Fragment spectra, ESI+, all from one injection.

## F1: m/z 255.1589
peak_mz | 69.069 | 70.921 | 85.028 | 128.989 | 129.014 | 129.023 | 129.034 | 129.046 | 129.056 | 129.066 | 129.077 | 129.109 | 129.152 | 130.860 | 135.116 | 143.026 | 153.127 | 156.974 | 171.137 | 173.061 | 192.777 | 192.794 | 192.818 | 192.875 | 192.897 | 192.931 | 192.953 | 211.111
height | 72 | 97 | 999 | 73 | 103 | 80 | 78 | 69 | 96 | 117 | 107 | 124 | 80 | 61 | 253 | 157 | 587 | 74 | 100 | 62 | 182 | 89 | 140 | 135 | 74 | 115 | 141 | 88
ann | C5H9+ | - | C4H5O2+ | - | - | - | C9H5O+ | - | - | - | - | - | - | - | C10H15+ | - | C10H17O+ | - | C10H19O2+ | - | - | - | - | - | - | - | - | -
Best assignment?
Ion formula C14H23O4+; adduct and structure open. (p = 0.95). It comes off at 478 s.
Ranked candidates for C14H22O4 [M+H]+: (5-oxooxolan-3-yl) 2,4-diethylcyclopentane-1-carboxylate, CCC1CC(CC)C(C(=O)OC2COC(=O)C2)C1, p=0.13; 7-deoxybotrylactone, CC1CC2(C)OC(C)(C1)C1(C)OC(=O)C(C)C2O1, p=0.04; something else, p=0.83

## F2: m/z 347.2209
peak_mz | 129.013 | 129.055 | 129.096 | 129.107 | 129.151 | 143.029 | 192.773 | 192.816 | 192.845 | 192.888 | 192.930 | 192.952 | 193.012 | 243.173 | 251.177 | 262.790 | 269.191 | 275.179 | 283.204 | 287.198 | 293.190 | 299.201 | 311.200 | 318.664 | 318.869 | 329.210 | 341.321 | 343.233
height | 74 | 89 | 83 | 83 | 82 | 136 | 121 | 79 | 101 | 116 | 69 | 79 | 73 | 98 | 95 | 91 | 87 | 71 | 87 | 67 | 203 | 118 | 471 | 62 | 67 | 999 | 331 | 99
ann | - | C6H9O3+ | - | - | - | - | - | - | - | - | - | - | - | C17H23O+ | - | - | - | C21H23+ | C20H27O+ | - | C21H25O+ | C20H27O2+ | C21H27O2+ | - | - | C21H29O3+ | - | -
Annotation?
Ion formula C21H31O4+; adduct and structure open. (p = 1.00). It comes off at 439 s.
Ranked candidates for C21H30O4 [M+H]+: CC(=O)C1CCC2C3=CC(=O)C4CC(O)CCC4(C)C3C(O)CC12C, p=0.04; 6beta,11alpha-Dihydroxyprogesterone, CC(=O)C1CCC2C3CC(O)C4=CC(=O)CCC4(C)C3C(O)CC12C, p=0.04; Corticosterone, CC12CCC(=O)C=C1CCC1C2C(O)CC2(C)C(C(=O)CO)CCC12, p=0.03; something else, p=0.89

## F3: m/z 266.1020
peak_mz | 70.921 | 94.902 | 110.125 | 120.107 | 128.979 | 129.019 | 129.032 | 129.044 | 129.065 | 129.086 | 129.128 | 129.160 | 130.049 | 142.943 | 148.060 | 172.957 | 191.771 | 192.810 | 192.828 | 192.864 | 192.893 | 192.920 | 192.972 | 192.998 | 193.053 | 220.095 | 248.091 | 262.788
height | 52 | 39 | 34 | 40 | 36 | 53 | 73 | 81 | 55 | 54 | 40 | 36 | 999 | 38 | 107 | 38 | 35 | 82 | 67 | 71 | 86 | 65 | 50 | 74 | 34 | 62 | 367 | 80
ann | - | - | - | - | - | - | C9H5O+ | - | - | - | - | - | C5H8NO3+ | - | C5H10NO4+ | - | - | - | - | - | - | - | - | - | - | - | C13H14NO4+ | -
Annotation?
C13H16NO5+; most likely C13H15NO5 as [M+H]+. No structure assigned. (p = 0.95). It comes off at 331 s.
Ranked candidates for C13H15NO5 [M+H]+: N-Phenylacetylglutamic acid, O=C(O)CCC(NC(=O)Cc1ccccc1)C(=O)O, p=0.21; something else, p=0.79

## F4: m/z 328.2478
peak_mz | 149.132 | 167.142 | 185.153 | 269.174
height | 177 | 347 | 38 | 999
ann | C11H17+ | C11H19O+ | - | C15H25O4+
Identity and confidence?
Ion formula C18H34NO4+; adduct and structure open. Likely class: Fatty Acyls. (p = 1.00). It comes off at 517 s.

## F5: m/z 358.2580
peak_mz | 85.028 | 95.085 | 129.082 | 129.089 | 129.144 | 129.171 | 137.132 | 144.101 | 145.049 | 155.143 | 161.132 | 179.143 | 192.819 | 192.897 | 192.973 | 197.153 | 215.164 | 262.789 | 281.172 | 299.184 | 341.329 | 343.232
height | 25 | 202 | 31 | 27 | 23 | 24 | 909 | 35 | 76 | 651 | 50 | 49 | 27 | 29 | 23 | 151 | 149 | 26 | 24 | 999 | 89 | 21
ann | - | C7H11+ | - | - | - | - | C10H17+ | - | C6H9O4+ | C10H19O+ | C12H17+ | C12H19O+ | - | - | - | C12H21O2+ | C12H23O3+ | - | - | C16H27O5+ | - | -
Which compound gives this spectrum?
Ion formula C19H36NO5+; adduct and structure open. (p = 0.99). It comes off at 486 s.

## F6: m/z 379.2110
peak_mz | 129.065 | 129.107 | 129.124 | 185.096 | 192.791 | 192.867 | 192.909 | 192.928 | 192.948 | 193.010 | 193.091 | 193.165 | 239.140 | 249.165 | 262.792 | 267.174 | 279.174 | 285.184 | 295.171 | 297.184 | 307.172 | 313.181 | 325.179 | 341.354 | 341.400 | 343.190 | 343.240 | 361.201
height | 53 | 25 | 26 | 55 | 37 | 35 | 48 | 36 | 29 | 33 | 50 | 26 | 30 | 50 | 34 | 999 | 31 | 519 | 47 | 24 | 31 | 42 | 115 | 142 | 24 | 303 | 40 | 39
ann | - | - | - | C13H13O+ | - | - | - | - | - | - | - | - | - | - | - | C19H23O+ | - | C19H25O2+ | - | - | - | - | C21H25O3+ | - | - | C21H27O4+ | - | -
What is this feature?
C21H31O6+; most likely C21H30O6 as [M+H]+. No structure assigned. Likely class: Steroids and steroid derivatives. (p = 0.96). It comes off at 385 s.
Ranked candidates for C21H30O6 [M+H]+: 6-beta-Hydroxycortisol, CC12CCC(=O)C=C1C(O)CC1C2C(O)CC2(C)C1CCC2(O)C(=O)CO, p=0.24; 18-hydroxycortisol, CC12CCC(=O)C=C1CCC1C2C(O)CC2(CO)C1CCC2(O)C(=O)CO, p=0.17; CC12C=CC(=O)CC1(O)CCC1C2C(O)CC2(C)C1CCC2(O)C(=O)CO, p=0.08; CC12CCC(=O)C=C1CC(O)C1C2C(O)CC2(C)C1CCC2(O)C(=O)CO, p=0.07; CC12CCC(=O)C=C1CCC1C2C(O)CC2(C)C1CCC2(O)C(=O)C(O)O, p=0.05; something else, p=0.39

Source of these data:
Species: Homo sapiens
Mass spectrometer: LTQ Orbitrap
Sample: method: positive ionization, DDA, LTQ Orbitrap; material: urine; treatment: blueberry (Vaccinium corymbosum) supplement; time: 240 min
Title: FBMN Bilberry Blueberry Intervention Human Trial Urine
